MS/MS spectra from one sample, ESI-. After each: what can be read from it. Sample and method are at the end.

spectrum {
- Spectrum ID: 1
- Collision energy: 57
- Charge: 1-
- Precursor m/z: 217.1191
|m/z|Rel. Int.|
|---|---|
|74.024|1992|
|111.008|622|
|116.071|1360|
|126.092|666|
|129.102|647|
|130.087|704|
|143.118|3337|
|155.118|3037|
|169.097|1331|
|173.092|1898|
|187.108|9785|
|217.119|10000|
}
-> Ion C9H17N2O4-, likely [M-H]- of C9H18N2O4; structure open. tR 157 s.
Structure candidates for C9H18N2O4 [M-H]-, most likely first: Leu-Ser, CC(C)CC(N)C(=O)NC(CO)C(=O)O: 0.16; isoleucylserine, CCC(C)C(N)C(=O)NC(CO)C(=O)O: 0.11; other: 0.73
Peak formulas, by exact mass: 74.024 C2H4NO2-; 111.008 C5H3O3-; 116.071 C5H10NO2-; 126.092 C7H12NO-; 129.102 C6H13N2O-; 130.087 C6H12NO2-; 143.118 C7H15N2O-; 155.118 C8H15N2O-; 169.097 C8H13N2O2-; 173.092 C7H13N2O3-; 187.108 C8H15N2O3-; 217.119 C9H17N2O4- precursor

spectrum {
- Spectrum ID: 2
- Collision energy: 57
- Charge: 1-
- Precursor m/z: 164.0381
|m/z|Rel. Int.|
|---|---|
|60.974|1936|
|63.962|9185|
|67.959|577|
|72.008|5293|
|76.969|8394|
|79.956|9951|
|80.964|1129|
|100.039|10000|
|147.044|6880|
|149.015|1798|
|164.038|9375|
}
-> Neutral formula C5H11NO3S ([M-H]-); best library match Methionine sulfoxide, SMILES S(C)(=O)CCC(N)C(=O)O. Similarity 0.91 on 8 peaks. tR 166 s.
Peak formulas, by exact mass: 60.974 CHOS-; 72.008 C2H2NO2-; 76.969 CHO2S-; 80.964 HO3S-; 100.039 C4H6NO2- from *CCC(N)C(=O)O; 164.038 C5H10NO3S- precursor

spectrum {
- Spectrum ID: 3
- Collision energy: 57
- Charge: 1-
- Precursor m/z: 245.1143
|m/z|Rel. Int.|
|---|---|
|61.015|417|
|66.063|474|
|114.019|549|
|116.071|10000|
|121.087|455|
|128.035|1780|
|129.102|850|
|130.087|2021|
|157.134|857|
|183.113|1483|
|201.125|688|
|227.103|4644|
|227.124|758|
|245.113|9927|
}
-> Level 3: C10H18N2O5 | [M-H]- | Val-Glu or isomer | C(=O)(O)CCC(NC(=O)C(N)C(C)C)C(=O)O. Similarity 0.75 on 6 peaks. tR 161 s.
Peak formulas, by exact mass: 116.071 C5H10NO2-; 128.035 C5H6NO3-; 157.134 C8H17N2O-; 183.113 C9H15N2O2-; 201.125 C9H17N2O3-; 227.103 C10H15N2O4-; 245.113 C10H17N2O5- precursor

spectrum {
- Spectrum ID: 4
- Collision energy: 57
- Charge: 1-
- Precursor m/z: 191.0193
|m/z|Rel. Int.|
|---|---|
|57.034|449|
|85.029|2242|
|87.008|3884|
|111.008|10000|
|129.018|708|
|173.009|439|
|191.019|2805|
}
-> Citric acid, C6H8O7, [M-H]-, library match (level 2). SMILES C(=O)(O)CC(O)(CC(=O)O)C(=O)O Regioisomers cannot be ruled out by MS2. tR 159 s.
Peak formulas, by exact mass: 57.034 C3H5O-; 85.029 C4H5O2-; 87.008 C3H3O3-; 111.008 C5H3O3-; 129.018 C5H5O4-; 173.009 C6H5O6-; 191.019 C6H7O7- precursor

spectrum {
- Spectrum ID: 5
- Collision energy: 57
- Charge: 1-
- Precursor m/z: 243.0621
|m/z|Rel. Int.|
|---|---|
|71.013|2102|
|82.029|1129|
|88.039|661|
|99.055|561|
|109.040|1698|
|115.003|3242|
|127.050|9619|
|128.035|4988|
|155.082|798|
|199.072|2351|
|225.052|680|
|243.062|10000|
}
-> Ion formula C9H11N2O6-; adduct and structure open. Class: Peptidomimetics. tR 157 s.
Peak formulas, by exact mass: 71.013 C3H3O2-; 82.029 C4H4NO-; 88.039 C3H6NO2-; 99.055 C4H7N2O-; 109.040 C5H5N2O-; 115.003 C4H3O4-; 127.050 C5H7N2O2-; 128.035 C5H6NO3-; 155.082 C7H11N2O2-; 199.072 C8H11N2O4-; 225.052 C9H9N2O5-; 243.062 C9H11N2O6- precursor

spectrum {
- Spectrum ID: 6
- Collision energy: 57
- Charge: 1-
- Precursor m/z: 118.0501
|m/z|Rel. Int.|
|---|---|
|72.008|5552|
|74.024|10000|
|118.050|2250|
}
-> [M-H]- of C4H9NO3: threonine, CC(O)C(N)C(=O)O. tR 162 s.
Structure candidates for C4H9NO3 [M-H]-, most likely first: threonine, CC(O)C(N)C(=O)O: 0.93; other: 0.07
Peak formulas, by exact mass: 72.008 C2H2NO2-; 74.024 C2H4NO2- glycinate; 118.050 C4H8NO3- precursor

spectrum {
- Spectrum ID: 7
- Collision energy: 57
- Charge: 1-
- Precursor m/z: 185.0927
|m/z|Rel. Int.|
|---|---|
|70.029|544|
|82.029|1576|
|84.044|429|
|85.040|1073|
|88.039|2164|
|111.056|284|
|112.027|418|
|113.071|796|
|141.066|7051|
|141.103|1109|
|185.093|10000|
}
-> Ion C8H13N2O3-, likely [M-H]- of C8H14N2O3; structure open. Class: Carboxylic acids and derivatives. tR 157 s.
Structure candidates for C8H14N2O3 [M-H]-, most likely first: H-pro-ala-oh, CC(NC(=O)C1CCCN1)C(=O)O: 0.40; other: 0.60
Peak formulas, by exact mass: 70.029 C3H4NO-; 82.029 C4H4NO-; 84.044 C4H6NO-; 85.040 C3H5N2O-; 88.039 C3H6NO2-; 111.056 C5H7N2O-; 113.071 C5H9N2O-; 141.066 C6H9N2O2-; 141.103 C7H13N2O-; 185.093 C8H13N2O3- precursor

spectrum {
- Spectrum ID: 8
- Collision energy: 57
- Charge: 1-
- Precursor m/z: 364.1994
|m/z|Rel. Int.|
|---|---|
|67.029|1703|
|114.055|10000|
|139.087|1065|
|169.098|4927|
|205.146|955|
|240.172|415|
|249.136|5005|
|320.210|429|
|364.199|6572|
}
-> Ion formula C17H26N5O4-; adduct and structure open. tR 164 s.
Peak formulas, by exact mass: 67.029 C3H3N2-; 114.055 C5H8NO2-; 139.087 C7H11N2O-; 169.098 C8H13N2O2-; 320.210 C16H26N5O2-; 364.199 C17H26N5O4- precursor

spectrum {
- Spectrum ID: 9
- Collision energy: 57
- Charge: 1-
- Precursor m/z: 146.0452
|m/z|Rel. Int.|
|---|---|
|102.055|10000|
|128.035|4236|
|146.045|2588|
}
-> Ion formula C5H8NO4-; adduct and structure open. May be an in-source fragment. tR 168 s.
Peak formulas, by exact mass: 102.055 C4H8NO2-; 128.035 C5H6NO3-; 146.045 C5H8NO4- precursor

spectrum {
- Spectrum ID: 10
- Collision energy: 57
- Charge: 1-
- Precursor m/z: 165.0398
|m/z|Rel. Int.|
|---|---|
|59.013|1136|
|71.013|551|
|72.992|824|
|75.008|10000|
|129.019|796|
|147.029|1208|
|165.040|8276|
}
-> Ion formula C5H9O6-; adduct and structure open. Class: Organooxygen compounds. tR 160 s.
Peak formulas, by exact mass: 59.013 C2H3O2-; 71.013 C3H3O2-; 72.992 C2HO3-; 75.008 C2H3O3-; 129.019 C5H5O4-; 147.029 C5H7O5-; 165.040 C5H9O6- precursor

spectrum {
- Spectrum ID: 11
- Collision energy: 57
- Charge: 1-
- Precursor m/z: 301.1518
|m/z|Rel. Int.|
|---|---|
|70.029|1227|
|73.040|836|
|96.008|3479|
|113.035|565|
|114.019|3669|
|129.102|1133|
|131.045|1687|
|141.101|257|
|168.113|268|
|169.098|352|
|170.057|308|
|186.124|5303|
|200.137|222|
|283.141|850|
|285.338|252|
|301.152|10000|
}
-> Ion formula C12H21N4O5-; adduct and structure open. tR 161 s.
Peak formulas, by exact mass: 70.029 C3H4NO-; 73.040 C2H5N2O-; 96.008 C4H2NO2-; 113.035 C4H5N2O2-; 114.019 C4H4NO3-; 129.102 C6H13N2O-; 131.045 C4H7N2O3-; 141.101 C7H13N2O-; 168.113 C8H14N3O-; 169.098 C8H13N2O2-; 186.124 C8H16N3O2-; 283.141 C12H19N4O4-; 301.152 C12H21N4O5- precursor

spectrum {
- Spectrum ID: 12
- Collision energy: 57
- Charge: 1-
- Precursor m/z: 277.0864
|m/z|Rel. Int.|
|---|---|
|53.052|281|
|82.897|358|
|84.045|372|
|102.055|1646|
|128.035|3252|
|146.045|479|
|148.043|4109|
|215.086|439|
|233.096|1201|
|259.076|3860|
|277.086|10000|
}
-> Ion formula C10H17N2O5S-; adduct and structure open. Class: Carboxylic acids and derivatives. tR 161 s.
Peak formulas, by exact mass: 84.045 C4H6NO-; 102.055 C4H8NO2-; 128.035 C5H6NO3-; 146.045 C5H8NO4-; 148.043 C5H10NO2S-; 215.086 C9H15N2O2S-; 233.096 C9H17N2O3S-; 259.076 C10H15N2O4S-; 277.086 C10H17N2O5S- precursor

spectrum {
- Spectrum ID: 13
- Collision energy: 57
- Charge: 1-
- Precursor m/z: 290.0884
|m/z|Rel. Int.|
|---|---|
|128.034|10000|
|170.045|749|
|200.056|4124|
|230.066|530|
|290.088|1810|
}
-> Ion C11H16NO8-, likely [M-H]- of C11H17NO8; structure open. tR 160 s.
Structure candidates for C11H17NO8 [M-H]-, most likely first: N-Fructosyl pyroglutamate, O=C(O)C1CCC(=O)N1CC1(O)OC(CO)C(O)C1O: 0.30; O=C(O)C1CCC(=O)N1CC1(O)OCC(O)C(O)C1O: 0.17; O=C(CN1C(=O)CCC1C(=O)O)C(O)C(O)C(O)CO: 0.05; other: 0.48
Peak formulas, by exact mass: 128.034 C5H6NO3-; 170.045 C7H8NO4-; 200.056 C8H10NO5-; 230.066 C9H12NO6-; 290.088 C11H16NO8- precursor

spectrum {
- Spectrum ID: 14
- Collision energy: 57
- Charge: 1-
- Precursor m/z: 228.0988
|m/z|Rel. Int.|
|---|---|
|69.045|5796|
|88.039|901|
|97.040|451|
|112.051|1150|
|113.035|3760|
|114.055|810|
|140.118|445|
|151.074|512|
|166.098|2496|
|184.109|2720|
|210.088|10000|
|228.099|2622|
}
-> Ion C9H14N3O4-, likely [M-H]- of C9H15N3O4; structure open. tR 165 s.
Peak formulas, by exact mass: 69.045 C3H5N2-; 88.039 C3H6NO2-; 97.040 C4H5N2O-; 112.051 C4H6N3O-; 113.035 C4H5N2O2-; 114.055 C5H8NO2-; 140.118 C7H14N3-; 166.098 C8H12N3O-; 184.109 C8H14N3O2-; 210.088 C9H12N3O3-; 228.099 C9H14N3O4- precursor

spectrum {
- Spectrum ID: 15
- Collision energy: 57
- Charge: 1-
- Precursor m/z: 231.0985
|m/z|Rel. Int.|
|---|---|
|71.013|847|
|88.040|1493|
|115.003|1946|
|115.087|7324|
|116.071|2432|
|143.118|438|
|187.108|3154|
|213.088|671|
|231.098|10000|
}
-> Ion formula C9H15N2O5-; adduct and structure open. tR 162 s.
Peak formulas, by exact mass: 71.013 C3H3O2-; 88.040 C3H6NO2-; 115.003 C4H3O4-; 115.087 C5H11N2O-; 116.071 C5H10NO2-; 143.118 C7H15N2O-; 187.108 C8H15N2O3-; 213.088 C9H13N2O4-; 231.098 C9H15N2O5- precursor

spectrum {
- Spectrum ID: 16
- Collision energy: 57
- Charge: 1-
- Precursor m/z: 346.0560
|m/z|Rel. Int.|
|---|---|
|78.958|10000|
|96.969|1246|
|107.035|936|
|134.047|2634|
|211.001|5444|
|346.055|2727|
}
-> 3'-AMP, C10H14N5O7P, [M-H]-, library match (level 2). SMILES Nc1ncnc2c1ncn2C1OC(CO)C(OP(=O)(O)O)C1O. tR 167 s.
Peak formulas, by exact mass: 78.958 O3P- metaphosphate; 96.969 H2O4P- dihydrogen phosphate; 346.055 C10H13N5O7P- precursor

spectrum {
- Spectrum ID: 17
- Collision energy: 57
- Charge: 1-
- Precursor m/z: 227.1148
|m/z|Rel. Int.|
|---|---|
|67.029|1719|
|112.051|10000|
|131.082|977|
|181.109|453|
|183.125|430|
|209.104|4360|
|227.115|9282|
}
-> Tentative composition C9H15N4O3-. Another ion of the same compound would help confirm this. tR 170 s.
Peak formulas, by exact mass: 67.029 C3H3N2-; 112.051 C4H6N3O-; 131.082 C5H11N2O2-; 181.109 C8H13N4O-; 183.125 C8H15N4O-; 209.104 C9H13N4O2-; 227.115 C9H15N4O3- precursor

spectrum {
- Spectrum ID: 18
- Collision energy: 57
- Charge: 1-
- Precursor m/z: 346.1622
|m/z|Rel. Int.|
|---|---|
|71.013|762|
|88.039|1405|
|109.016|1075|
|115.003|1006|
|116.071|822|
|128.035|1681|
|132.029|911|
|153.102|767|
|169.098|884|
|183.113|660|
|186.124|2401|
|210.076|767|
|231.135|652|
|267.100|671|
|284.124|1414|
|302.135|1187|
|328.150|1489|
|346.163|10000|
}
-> Ion C14H24N3O7-, likely [M-H]- of C14H25N3O7; structure open. tR 163 s.
Peak formulas, by exact mass: 71.013 C3H3O2-; 88.039 C3H6NO2-; 115.003 C4H3O4-; 116.071 C5H10NO2-; 128.035 C5H6NO3-; 132.029 C4H6NO4-; 153.102 C8H13N2O-; 169.098 C8H13N2O2-; 183.113 C9H15N2O2-; 186.124 C8H16N3O2-; 210.076 C10H12NO4-; 231.135 C10H19N2O4-; 284.124 C12H18N3O5-; 302.135 C12H20N3O6-; 328.150 C14H22N3O6-; 346.163 C14H24N3O7- precursor

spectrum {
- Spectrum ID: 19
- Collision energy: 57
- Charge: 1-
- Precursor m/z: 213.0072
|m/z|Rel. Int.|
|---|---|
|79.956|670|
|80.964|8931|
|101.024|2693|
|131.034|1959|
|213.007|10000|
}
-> Ion formula C5H9O7S-; adduct and structure open. tR 161 s.
Peak formulas, by exact mass: 80.964 HO3S-; 101.024 C4H5O3-; 131.034 C5H7O4-; 213.007 C5H9O7S- precursor

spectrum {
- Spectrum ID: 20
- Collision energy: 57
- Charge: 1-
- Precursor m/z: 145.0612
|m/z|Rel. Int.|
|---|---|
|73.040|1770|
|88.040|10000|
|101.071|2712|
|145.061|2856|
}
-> Ion formula C5H9N2O3-; adduct and structure open. May be an in-source fragment. tR 167 s.
Peak formulas, by exact mass: 73.040 C2H5N2O-; 88.040 C3H6NO2-; 101.071 C4H9N2O-; 145.061 C5H9N2O3- precursor

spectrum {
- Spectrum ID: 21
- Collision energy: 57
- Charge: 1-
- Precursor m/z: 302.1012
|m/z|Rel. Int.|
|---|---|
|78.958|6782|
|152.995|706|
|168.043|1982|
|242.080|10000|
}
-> Ion formula C9H21NO8P-; adduct and structure open. tR 167 s.
Structure candidates, most likely first: Glycero-3-phosphocholine, C[N+](C)(C)CCOP(=O)([O-])OCC(O)CO as [M+HCOO]-: 0.28; CN(C)CCOP(=O)(O)OCC(O)CO as [M+CH3COO]-: 0.09; beta-glycerylphosphocholine, C[N+](C)(C)CCOP(=O)([O-])OC(CO)CO as [M+HCOO]-: 0.05; other: 0.58
Peak formulas, by exact mass: 78.958 O3P-; 152.995 C3H6O5P-; 168.043 C4H11NO4P-; 242.080 C7H17NO6P-

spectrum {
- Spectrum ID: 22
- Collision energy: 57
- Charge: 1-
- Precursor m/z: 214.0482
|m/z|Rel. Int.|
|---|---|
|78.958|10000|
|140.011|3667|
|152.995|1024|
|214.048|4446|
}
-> Ion formula C5H13NO6P-; adduct and structure open. tR 170 s.
Peak formulas, by exact mass: 78.958 O3P-; 140.011 C2H7NO4P-; 152.995 C3H6O5P-; 214.048 C5H13NO6P- precursor

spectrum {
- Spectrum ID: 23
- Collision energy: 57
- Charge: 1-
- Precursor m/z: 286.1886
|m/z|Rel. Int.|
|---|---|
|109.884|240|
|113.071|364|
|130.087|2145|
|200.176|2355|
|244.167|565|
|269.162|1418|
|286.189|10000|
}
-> Ion C12H24N5O3-, likely [M-H]- of C12H25N5O3; structure open. tR 167 s.
Structure candidates for C12H25N5O3 [M-H]-, most likely first: Arginylleucine, CC(C)CC(NC(=O)C(N)CCCNC(=N)N)C(=O)O: 0.28; CCC(C)C(NC(=O)C(N)CCCN=C(N)N)C(=O)O: 0.14; other: 0.58
Peak formulas, by exact mass: 113.071 C5H9N2O-; 130.087 C6H12NO2-; 200.176 C10H22N3O-; 244.167 C11H22N3O3-; 269.162 C12H21N4O3-; 286.189 C12H24N5O3- precursor

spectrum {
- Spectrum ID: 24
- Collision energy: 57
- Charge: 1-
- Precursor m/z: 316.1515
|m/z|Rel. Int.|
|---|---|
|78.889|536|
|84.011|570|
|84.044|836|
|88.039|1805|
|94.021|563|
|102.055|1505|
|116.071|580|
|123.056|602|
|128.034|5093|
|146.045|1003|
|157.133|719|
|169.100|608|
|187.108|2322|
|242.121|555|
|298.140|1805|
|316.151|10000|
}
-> Ion formula C13H22N3O6-; adduct and structure open. tR 162 s.
Peak formulas, by exact mass: 84.044 C4H6NO-; 88.039 C3H6NO2-; 102.055 C4H8NO2-; 116.071 C5H10NO2-; 123.056 C6H7N2O-; 128.034 C5H6NO3-; 146.045 C5H8NO4-; 157.133 C8H17N2O-; 187.108 C8H15N2O3-; 298.140 C13H20N3O5-; 316.151 C13H22N3O6- precursor

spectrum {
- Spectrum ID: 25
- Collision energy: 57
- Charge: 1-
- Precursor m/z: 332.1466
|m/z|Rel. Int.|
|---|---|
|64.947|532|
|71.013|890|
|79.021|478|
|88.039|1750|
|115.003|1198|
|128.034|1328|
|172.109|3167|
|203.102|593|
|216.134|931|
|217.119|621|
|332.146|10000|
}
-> Ion formula C13H22N3O7-; adduct and structure open. tR 164 s.
Peak formulas, by exact mass: 71.013 C3H3O2-; 88.039 C3H6NO2-; 115.003 C4H3O4-; 128.034 C5H6NO3-; 172.109 C7H14N3O2-; 203.102 C8H15N2O4-; 216.134 C9H18N3O3-; 217.119 C9H17N2O4-; 332.146 C13H22N3O7- precursor

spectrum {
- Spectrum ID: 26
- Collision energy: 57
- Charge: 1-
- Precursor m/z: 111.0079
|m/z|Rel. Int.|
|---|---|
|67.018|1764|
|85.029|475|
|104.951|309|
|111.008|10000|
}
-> Ion C5H3O3-, likely [M-H]- of C5H4O3; structure open. tR 160 s.
Structure candidates for C5H4O3 [M-H]-, most likely first: Itaconic anhydride, C=C1CC(=O)OC1=O: 0.13; 3-Furoic acid, O=C(O)c1ccoc1: 0.10; 2-Furoic acid, O=C(O)c1ccco1: 0.05; 4-hydroxy-5-methylidenefuran-2-one, C=C1OC(=O)C=C1O: 0.04; other: 0.68
Peak formulas, by exact mass: 67.018 C4H3O-; 111.008 C5H3O3- precursor

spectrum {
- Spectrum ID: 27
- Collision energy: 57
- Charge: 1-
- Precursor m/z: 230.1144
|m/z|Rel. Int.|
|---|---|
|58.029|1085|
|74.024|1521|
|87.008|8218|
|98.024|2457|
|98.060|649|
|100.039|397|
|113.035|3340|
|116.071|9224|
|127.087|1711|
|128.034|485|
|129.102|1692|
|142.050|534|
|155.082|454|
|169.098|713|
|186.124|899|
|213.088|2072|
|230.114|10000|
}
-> Ion formula C9H16N3O4-; adduct and structure open. tR 160 s.
Peak formulas, by exact mass: 58.029 C2H4NO-; 74.024 C2H4NO2-; 87.008 C3H3O3-; 98.024 C4H4NO2-; 98.060 C5H8NO-; 100.039 C4H6NO2-; 113.035 C4H5N2O2-; 116.071 C5H10NO2-; 127.087 C6H11N2O-; 128.034 C5H6NO3-; 129.102 C6H13N2O-; 142.050 C6H8NO3-; 155.082 C7H11N2O2-; 169.098 C8H13N2O2-; 186.124 C8H16N3O2-; 213.088 C9H13N2O4-; 230.114 C9H16N3O4- precursor

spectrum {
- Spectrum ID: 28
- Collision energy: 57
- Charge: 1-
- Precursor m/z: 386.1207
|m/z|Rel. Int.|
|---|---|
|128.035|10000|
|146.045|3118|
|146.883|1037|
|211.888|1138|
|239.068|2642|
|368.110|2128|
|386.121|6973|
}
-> Ion formula C15H20N3O9-; adduct and structure open. tR 162 s.
Peak formulas, by exact mass: 128.035 C5H6NO3-; 146.045 C5H8NO4-; 239.068 C10H11N2O5-; 368.110 C15H18N3O8-; 386.121 C15H20N3O9- precursor

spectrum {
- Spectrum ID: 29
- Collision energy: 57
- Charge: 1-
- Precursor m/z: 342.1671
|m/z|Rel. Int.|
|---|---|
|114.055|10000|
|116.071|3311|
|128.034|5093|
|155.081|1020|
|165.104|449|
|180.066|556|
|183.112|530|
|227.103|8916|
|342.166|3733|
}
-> Ion formula C15H24N3O6-; adduct and structure open. Class: Carboxylic acids and derivatives. tR 162 s.
Peak formulas, by exact mass: 114.055 C5H8NO2-; 116.071 C5H10NO2-; 128.034 C5H6NO3-; 155.081 C7H11N2O2-; 165.104 C9H13N2O-; 180.066 C9H10NO3-; 183.112 C9H15N2O2-; 227.103 C10H15N2O4-; 342.166 C15H24N3O6- precursor

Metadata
MS platform: Thermo Q Exactive HF hybrid Orbitrap
Study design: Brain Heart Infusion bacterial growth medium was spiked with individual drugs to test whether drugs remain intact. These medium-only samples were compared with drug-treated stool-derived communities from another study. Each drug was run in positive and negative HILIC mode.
Dose: 20 µM
Material: bacterial growth medium
Medium: Brain Heart Infusion
Treatment: Tramadolhydrochloride
Run type: medium control
Project: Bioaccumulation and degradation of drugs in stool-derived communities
